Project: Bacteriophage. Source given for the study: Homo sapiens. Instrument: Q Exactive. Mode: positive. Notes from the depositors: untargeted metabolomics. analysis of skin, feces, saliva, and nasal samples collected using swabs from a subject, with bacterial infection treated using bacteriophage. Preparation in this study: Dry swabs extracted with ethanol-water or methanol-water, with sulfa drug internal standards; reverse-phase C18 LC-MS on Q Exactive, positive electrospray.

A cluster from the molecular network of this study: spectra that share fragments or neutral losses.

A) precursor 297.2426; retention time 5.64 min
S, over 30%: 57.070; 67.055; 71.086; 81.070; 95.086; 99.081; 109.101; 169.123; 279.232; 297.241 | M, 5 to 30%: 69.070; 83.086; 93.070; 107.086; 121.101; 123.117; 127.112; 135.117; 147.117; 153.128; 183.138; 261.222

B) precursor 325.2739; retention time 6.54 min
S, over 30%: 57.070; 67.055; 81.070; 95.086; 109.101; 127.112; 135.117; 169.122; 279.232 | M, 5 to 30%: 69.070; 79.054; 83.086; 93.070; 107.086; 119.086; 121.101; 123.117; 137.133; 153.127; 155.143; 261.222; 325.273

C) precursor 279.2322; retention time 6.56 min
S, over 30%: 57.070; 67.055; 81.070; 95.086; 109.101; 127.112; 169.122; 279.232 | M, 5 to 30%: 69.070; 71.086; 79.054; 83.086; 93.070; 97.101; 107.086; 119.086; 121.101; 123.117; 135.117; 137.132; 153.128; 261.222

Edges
B = A +C2H4 (28.031)
A = C +H2O (18.010)

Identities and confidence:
A: Fragment formulas: 169.123 C10H17O2+, 95.086 C7H11+, 81.070 C6H9+. Level 3: C18H32O3 | [M+H]+ | FA 18:2;O or isomer.
B: Level 3: related to the [M+H-H2O]+ ion of 8-hydroxy-8-(3-octyloxiran-2-yl)octanoic acid, CCCCCCCCC1OC1C(O)CCCCCCC(=O)O, with +C2H4 (+28.0313 Da). That gives C20H37O3+. The link is tentative.
C: Main product ions: 109.101 C8H13+, 95.086 C7H11+, 81.070 C6H9+, 57.070 C4H9+. The ion is C18H31O2+. Likely class: Fatty Acyls. (p = 1.00) Possibly an in-source product of B.
